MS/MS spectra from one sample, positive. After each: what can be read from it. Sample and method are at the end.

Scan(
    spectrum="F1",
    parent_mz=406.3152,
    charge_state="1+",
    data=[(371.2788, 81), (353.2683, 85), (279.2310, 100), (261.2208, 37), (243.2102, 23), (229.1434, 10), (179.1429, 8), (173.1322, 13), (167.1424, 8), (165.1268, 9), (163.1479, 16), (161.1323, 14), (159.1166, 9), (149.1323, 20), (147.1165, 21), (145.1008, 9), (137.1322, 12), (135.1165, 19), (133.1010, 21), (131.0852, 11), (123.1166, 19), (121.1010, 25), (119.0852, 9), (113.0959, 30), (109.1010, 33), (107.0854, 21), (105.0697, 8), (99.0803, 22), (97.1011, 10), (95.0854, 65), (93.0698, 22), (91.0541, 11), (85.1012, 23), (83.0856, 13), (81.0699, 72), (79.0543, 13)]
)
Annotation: Ion C21H44NO6+, likely [M+NH4]+ of C21H40O6; structure open. Likely class: Fatty Acyls. Confidence 0.98. RT 4.2 min.
Assigned peaks: 79.0543: C6H7+ | 81.0699: C6H9+ | 83.0856: C6H11+ | 85.1012: C6H13+ | 91.0541: C7H7+ | 93.0698: C7H9+ | 95.0854: C7H11+ | 97.1011: C7H13+ | 99.0803: C6H11O+ | 105.0697: C8H9+ | 107.0854: C8H11+ | 109.1010: C8H13+ | 113.0959: C7H13O+ | 119.0852: C9H11+ | 121.1010: C9H13+ | 123.1166: C9H15+ | 131.0852: C10H11+ | 133.1010: C10H13+ | 135.1165: C10H15+ | 137.1322: C10H17+ | 145.1008: C11H13+ | 147.1165: C11H15+ | 149.1323: C11H17+ | 159.1166: C12H15+ | 161.1323: C12H17+ | 163.1479: C12H19+ | 165.1268: C11H17O+ | 167.1424: C11H19O+ | 173.1322: C13H17+ | 179.1429: C12H19O+ | 243.2102: C18H27+ | 261.2208: C18H29O+ | 279.2310: C18H31O2+ | 353.2683: C21H37O4+ | 371.2788: C21H39O5+

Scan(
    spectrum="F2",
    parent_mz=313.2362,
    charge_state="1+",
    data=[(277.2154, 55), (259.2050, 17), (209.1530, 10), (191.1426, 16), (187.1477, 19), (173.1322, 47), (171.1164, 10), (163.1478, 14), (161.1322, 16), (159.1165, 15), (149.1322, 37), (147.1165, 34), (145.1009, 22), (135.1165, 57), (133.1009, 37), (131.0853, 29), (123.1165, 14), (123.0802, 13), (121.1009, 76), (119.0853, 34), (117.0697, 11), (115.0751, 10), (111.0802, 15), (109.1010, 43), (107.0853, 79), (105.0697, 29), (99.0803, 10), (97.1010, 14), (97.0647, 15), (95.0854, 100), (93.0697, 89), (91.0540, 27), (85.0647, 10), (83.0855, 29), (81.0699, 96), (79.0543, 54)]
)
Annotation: Level 3: related to the [M+H]+ ion of 8-hydroxy-8-(3-octyloxiran-2-yl)octanoic acid, CCCCCCCCC1OC1C(O)CCCCCCC(=O)O, with -H2 (-2.0157 Da). Formula C18H32O4, [M+H]+. Reads as two fewer hydrogens (one more ring or double bond). Treat the relationship as a lead only. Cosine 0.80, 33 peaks. RT 4.2 min.
Assigned peaks: 79.0543: C6H7+ | 81.0699: C6H9+ | 83.0855: C6H11+ | 85.0647: C5H9O+ | 91.0540: C7H7+ | 93.0697: C7H9+ | 95.0854: C7H11+ | 97.0647: C6H9O+ | 97.1010: C7H13+ | 105.0697: C8H9+ | 107.0853: C8H11+ | 109.1010: C8H13+ | 111.0802: C7H11O+ | 117.0697: C9H9+ | 119.0853: C9H11+ | 121.1009: C9H13+ | 123.0802: C8H11O+ | 123.1165: C9H15+ | 131.0853: C10H11+ | 133.1009: C10H13+ | 135.1165: C10H15+ | 145.1009: C11H13+ | 147.1165: C11H15+ | 149.1322: C11H17+ | 159.1165: C12H15+ | 161.1322: C12H17+ | 171.1164: C13H15+ | 259.2050: C18H27O+ | 277.2154: C18H29O2+

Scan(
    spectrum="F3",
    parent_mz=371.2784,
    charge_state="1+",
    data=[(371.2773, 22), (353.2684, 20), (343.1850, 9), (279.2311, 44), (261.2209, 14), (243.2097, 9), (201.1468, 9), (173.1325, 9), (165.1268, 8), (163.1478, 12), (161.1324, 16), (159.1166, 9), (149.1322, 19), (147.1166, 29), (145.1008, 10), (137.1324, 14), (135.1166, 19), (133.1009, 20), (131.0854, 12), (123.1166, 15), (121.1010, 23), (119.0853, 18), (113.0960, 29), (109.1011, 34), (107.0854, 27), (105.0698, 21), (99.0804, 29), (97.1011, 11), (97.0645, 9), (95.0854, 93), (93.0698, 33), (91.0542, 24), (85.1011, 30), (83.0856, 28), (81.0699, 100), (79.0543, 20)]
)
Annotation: Composition C21H39O5+; not identified further. Confidence 0.99. Possibly an in-source product of F1. RT 4.1 min.
Assigned peaks: 79.0543: C6H7+ | 81.0699: C6H9+ | 83.0856: C6H11+ | 85.1011: C6H13+ | 91.0542: C7H7+ | 93.0698: C7H9+ | 95.0854: C7H11+ | 97.0645: C6H9O+ | 97.1011: C7H13+ | 99.0804: C6H11O+ | 105.0698: C8H9+ | 107.0854: C8H11+ | 109.1011: C8H13+ | 113.0960: C7H13O+ | 119.0853: C9H11+ | 121.1010: C9H13+ | 123.1166: C9H15+ | 131.0854: C10H11+ | 133.1009: C10H13+ | 135.1166: C10H15+ | 137.1324: C10H17+ | 145.1008: C11H13+ | 147.1166: C11H15+ | 149.1322: C11H17+ | 159.1166: C12H15+ | 161.1324: C12H17+ | 163.1478: C12H19+ | 165.1268: C11H17O+ | 173.1325: C13H17+ | 243.2097: C18H27+ | 261.2209: C18H29O+ | 279.2311: C18H31O2+ | 353.2684: C21H37O4+ | 371.2773: precursor

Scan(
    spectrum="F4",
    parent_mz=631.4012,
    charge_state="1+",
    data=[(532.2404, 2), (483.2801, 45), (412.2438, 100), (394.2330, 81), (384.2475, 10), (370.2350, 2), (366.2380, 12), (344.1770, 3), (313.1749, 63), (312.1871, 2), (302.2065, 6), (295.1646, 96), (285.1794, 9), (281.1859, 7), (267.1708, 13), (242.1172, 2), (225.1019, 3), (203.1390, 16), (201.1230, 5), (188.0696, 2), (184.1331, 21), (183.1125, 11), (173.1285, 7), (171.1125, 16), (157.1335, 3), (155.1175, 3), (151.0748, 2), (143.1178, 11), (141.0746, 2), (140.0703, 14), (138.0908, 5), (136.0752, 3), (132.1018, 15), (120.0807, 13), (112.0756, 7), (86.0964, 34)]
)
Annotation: Composition C29H55N6O9+; not identified further. This ion alone may not settle the call. Confidence 0.95. RT 3.9 min.
Assigned peaks: 86.0964: C5H12N+ | 112.0756: C6H10NO+ | 120.0807: C8H10N+ | 132.1018: C6H14NO2+ | 138.0908: C8H12NO+ | 140.0703: C7H10NO2+ | 143.1178: C7H15N2O+ | 171.1125: C8H15N2O2+ | 173.1285: C8H17N2O2+ | 183.1125: C9H15N2O2+ | 184.1331: C10H18NO2+ | 201.1230: C9H17N2O3+ | 203.1390: C9H19N2O3+ | 267.1708: C14H23N2O3+ | 281.1859: C15H25N2O3+ | 285.1794: C14H25N2O4+ | 295.1646: C15H23N2O4+ | 302.2065: C14H28N3O4+ | 313.1749: C15H25N2O5+ | 366.2380: C19H32N3O4+ | 384.2475: C19H34N3O5+ | 394.2330: C20H32N3O5+ | 412.2438: C20H34N3O6+ | 483.2801: C23H39N4O7+

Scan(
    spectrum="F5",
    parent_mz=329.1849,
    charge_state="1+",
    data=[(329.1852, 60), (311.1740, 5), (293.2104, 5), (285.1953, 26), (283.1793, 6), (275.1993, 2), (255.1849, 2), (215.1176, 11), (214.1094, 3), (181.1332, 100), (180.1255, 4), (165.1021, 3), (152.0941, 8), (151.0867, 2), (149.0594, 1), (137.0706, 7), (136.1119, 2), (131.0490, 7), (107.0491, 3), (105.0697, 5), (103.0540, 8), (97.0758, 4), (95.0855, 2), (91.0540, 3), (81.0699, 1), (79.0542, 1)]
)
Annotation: Tentative composition C19H25N2O3+. Confidence 0.60. RT 4.2 min.
Assigned peaks: 103.0540: C8H7+ | 105.0697: C8H9+ | 131.0490: C9H7O+ | 137.0706: C7H9N2O+ | 181.1332: C10H17N2O+ | 215.1176: C13H15N2O+ | 283.1793: C18H23N2O+ | 285.1953: C18H25N2O+ | 311.1740: C19H23N2O2+ | 329.1852: precursor

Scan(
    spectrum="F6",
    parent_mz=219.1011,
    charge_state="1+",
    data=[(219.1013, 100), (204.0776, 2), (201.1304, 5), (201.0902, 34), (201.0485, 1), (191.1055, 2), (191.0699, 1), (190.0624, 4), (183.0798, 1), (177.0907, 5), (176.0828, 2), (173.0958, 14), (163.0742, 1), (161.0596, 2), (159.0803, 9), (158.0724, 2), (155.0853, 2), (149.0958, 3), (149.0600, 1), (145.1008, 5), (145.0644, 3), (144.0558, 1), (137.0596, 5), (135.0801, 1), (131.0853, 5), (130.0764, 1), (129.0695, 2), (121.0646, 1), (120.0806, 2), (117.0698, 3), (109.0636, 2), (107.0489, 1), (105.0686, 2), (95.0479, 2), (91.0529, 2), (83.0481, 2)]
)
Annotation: Ion C13H15O3+, likely [M+H]+ of C13H14O3; structure open. Confidence 0.82. RT 4.0 min.
Assigned peaks: 83.0481: C5H7O+ | 107.0489: C7H7O+ | 117.0698: C9H9+ | 129.0695: C10H9+ | 131.0853: C10H11+ | 137.0596: C8H9O2+ | 145.0644: C10H9O+ | 145.1008: C11H13+ | 149.0958: C10H13O+ | 155.0853: C12H11+ | 159.0803: C11H11O+ | 161.0596: C10H9O2+ | 173.0958: C12H13O+ | 177.0907: C11H13O2+ | 190.0624: C11H10O3+• | 191.1055: C12H15O2+ | 201.0902: C13H13O2+ | 219.1013: precursor

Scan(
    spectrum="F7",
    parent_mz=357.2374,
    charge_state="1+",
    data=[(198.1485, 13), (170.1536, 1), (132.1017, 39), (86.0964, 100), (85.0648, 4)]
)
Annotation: Ion C18H33N2O5+, likely [M+H]+ of C18H32N2O5; structure open. Likely class: Carboxylic acids and derivatives. Confidence 0.99. RT 4.3 min.
Assigned peaks: 85.0648: C5H9O+ | 86.0964: C5H12N+ | 132.1017: C6H14NO2+ | 198.1485: C11H20NO2+

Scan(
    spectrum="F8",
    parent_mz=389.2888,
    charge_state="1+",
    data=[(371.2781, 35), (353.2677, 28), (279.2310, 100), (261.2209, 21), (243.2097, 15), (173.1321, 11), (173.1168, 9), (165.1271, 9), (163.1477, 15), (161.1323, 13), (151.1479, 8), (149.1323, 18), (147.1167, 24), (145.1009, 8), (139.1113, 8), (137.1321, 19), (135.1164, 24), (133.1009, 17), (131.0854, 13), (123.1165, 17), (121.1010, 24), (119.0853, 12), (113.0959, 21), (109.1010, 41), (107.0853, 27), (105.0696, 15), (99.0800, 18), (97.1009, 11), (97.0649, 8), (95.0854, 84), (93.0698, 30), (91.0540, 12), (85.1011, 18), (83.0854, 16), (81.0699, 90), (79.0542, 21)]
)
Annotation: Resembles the [M+H]+ spectrum of MG 18:2 (m/z 355.2843); the precursor differs by +H2O2. Ion C21H41O6+, neutral C21H40O6. The link is tentative. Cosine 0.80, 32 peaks. RT 4.2 min.
Assigned peaks: 79.0542: C6H7+ | 81.0699: C6H9+ | 83.0854: C6H11+ | 85.1011: C6H13+ | 91.0540: C7H7+ | 93.0698: C7H9+ | 95.0854: C7H11+ | 97.0649: C6H9O+ | 97.1009: C7H13+ | 99.0800: C6H11O+ | 105.0696: C8H9+ | 107.0853: C8H11+ | 109.1010: C8H13+ | 119.0853: C9H11+ | 121.1010: C9H13+ | 123.1165: C9H15+ | 131.0854: C10H11+ | 133.1009: C10H13+ | 135.1164: C10H15+ | 137.1321: C10H17+ | 139.1113: C9H15O+ | 147.1167: C11H15+ | 149.1323: C11H17+ | 151.1479: C11H19+ | 161.1323: C12H17+ | 163.1477: C12H19+ | 173.1168: C9H17O3+ | 279.2310: C18H31O2+ | 371.2781: C21H39O5+

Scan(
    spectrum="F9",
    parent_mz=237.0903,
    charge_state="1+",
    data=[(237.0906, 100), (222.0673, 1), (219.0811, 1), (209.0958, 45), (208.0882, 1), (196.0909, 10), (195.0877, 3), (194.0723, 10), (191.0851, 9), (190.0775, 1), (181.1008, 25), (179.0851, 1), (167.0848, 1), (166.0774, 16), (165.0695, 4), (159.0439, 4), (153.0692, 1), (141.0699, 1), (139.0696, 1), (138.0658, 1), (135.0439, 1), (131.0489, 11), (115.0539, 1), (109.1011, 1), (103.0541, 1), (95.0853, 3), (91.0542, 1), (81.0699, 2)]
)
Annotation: Composition C16H13O2+; not identified further. Confidence 1.00. RT 4.2 min.
Assigned peaks: 131.0489: C9H7O+ | 159.0439: C10H7O2+ | 165.0695: C13H9+ | 166.0774: C13H10+• | 181.1008: C14H13+ | 191.0851: C15H11+ | 194.0723: C14H10O+• | 209.0958: C15H13O+ | 237.0906: precursor

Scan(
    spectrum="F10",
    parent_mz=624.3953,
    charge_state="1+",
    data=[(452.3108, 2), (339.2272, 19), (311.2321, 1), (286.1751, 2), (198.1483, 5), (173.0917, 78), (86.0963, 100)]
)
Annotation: Ion C31H54N5O8+, likely [M+H]+ of C31H53N5O8; structure open. Confidence 0.96. RT 4.3 min.
Assigned peaks: 86.0963: C5H12N+ | 173.0917: C7H13N2O3+ | 198.1483: C11H20NO2+ | 339.2272: C18H31N2O4+

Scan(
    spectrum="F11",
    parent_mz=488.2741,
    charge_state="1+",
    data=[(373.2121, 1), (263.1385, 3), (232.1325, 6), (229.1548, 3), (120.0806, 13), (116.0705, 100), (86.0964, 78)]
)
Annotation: Composition C26H38N3O6+; not identified further. Likely class: Carboxylic acids and derivatives. Confidence 0.96. RT 4.4 min.
Assigned peaks: 86.0964: C5H12N+ | 116.0705: C5H10NO2+ | 120.0806: C8H10N+ | 232.1325: C14H18NO2+

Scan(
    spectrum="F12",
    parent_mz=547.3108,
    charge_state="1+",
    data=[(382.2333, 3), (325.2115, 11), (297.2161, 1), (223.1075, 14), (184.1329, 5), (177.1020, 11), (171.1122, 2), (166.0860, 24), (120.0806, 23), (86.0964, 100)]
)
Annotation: Ion C28H43N4O7+, likely [M+H]+ of C28H42N4O7; structure open. Confidence 0.91. RT 4.3 min.
Assigned peaks: 86.0964: C5H12N+ | 120.0806: C8H10N+ | 166.0860: C9H12NO2+ | 177.1020: C10H13N2O+ | 184.1329: C10H18NO2+ | 223.1075: C11H15N2O3+ | 325.2115: C17H29N2O4+

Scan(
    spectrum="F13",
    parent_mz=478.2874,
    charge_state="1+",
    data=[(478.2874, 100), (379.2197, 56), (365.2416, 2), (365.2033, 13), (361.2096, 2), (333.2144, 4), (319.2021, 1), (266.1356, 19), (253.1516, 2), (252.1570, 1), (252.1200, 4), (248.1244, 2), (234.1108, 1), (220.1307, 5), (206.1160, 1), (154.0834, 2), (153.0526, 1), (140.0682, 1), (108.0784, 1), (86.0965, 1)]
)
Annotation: Ion C23H41N3NaO6+, likely [M+Na]+ of C23H41N3O6; structure open. Confidence 0.99. RT 4.4 min.
Assigned peaks: 220.1307: C11H19NNaO2+ | 252.1200: C11H19NNaO4+ | 266.1356: C12H21NNaO4+ | 333.2144: C17H30N2NaO3+ | 365.2033: C17H30N2NaO5+ | 379.2197: C18H32N2NaO5+ | 478.2874: precursor

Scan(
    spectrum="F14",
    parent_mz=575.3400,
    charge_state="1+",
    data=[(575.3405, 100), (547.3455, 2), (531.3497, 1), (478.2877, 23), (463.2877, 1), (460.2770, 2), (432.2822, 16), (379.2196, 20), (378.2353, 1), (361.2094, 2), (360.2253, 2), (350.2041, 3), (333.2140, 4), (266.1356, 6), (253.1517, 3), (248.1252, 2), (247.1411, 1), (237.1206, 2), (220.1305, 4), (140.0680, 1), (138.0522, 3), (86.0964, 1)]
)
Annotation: Ion C28H48N4NaO7+, likely [M+Na]+ of C28H48N4O7; structure open. Confidence 0.99. RT 4.3 min.
Assigned peaks: 86.0964: C5H12N+ | 138.0522: C5H9NNaO2+ | 140.0680: C5H11NNaO2+ | 220.1305: C11H19NNaO2+ | 237.1206: C10H18N2NaO3+ | 248.1252: C12H19NNaO3+ | 253.1517: C11H22N2NaO3+ | 266.1356: C12H21NNaO4+ | 333.2140: C17H30N2NaO3+ | 350.2041: C16H29N3NaO4+ | 360.2253: C18H31N3NaO3+ | 361.2094: C18H30N2NaO4+ | 379.2196: C18H32N2NaO5+ | 432.2822: C22H39N3NaO4+ | 460.2770: C23H39N3NaO5+ | 478.2877: C23H41N3NaO6+ | 547.3455: C27H48N4NaO6+ | 575.3405: precursor

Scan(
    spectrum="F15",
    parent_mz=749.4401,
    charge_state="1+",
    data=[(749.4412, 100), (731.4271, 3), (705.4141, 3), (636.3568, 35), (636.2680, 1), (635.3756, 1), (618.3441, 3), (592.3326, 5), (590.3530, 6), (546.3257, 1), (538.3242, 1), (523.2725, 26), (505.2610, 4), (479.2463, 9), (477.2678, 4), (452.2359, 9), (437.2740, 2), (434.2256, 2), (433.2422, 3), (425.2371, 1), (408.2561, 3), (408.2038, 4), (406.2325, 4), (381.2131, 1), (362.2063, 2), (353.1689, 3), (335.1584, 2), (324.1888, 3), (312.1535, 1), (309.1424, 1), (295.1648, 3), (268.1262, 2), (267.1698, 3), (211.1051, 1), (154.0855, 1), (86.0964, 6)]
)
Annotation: No confident match or formula. RT 4.4 min.

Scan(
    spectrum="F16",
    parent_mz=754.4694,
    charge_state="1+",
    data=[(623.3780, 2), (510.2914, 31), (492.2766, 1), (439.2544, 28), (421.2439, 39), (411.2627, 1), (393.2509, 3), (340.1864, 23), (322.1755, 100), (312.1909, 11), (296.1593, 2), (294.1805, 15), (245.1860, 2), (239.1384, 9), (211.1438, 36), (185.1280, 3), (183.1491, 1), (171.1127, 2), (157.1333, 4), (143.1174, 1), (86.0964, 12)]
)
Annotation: Unknown. RT 4.1 min.

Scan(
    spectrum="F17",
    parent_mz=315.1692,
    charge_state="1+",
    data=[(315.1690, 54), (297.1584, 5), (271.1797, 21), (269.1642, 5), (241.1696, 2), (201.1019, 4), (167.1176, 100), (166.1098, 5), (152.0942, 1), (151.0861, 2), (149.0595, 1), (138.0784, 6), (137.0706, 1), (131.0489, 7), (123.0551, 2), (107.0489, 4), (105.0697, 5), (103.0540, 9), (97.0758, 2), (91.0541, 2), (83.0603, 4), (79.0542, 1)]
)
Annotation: Tentative composition C18H23N2O3+. Confidence 0.59. RT 3.9 min.
Assigned peaks: 103.0540: C8H7+ | 105.0697: C8H9+ | 107.0489: C7H7O+ | 131.0489: C9H7O+ | 167.1176: C9H15N2O+ | 269.1642: C17H21N2O+ | 271.1797: C17H23N2O+ | 297.1584: C18H21N2O2+ | 315.1690: precursor

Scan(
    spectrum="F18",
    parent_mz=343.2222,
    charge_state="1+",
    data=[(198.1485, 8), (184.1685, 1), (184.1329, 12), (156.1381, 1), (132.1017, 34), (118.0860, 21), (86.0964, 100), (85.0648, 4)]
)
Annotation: Ion C17H31N2O5+, likely [M+H]+ of C17H30N2O5; structure open. Likely class: Carboxylic acids and derivatives. Confidence 1.00. RT 4.0 min.
Candidates for C17H30N2O5 [M+H]+, with the chance of each: CC(C)CC(=O)C(=O)NC(CC(C)C)C(=O)NC(C(=O)O)C(C)C (in silico) (0.07) | CCC(C)C(=O)C(=O)NC(CC(C)C)C(=O)NC(C(=O)O)C(C)C (in silico) (0.03) | none of these (0.90)
Assigned peaks: 86.0964: C5H12N+ | 118.0860: C5H12NO2+ | 132.1017: C6H14NO2+ | 184.1329: C10H18NO2+ | 198.1485: C11H20NO2+

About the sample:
Mass spectrometer: Q Exactive
Method: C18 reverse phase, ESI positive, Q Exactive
Extract: methanol-water (1:1)
Run type: standard
Material: coffee stain extract
Study: phase2 1000 teeth
Keywords: Teeth, Stains
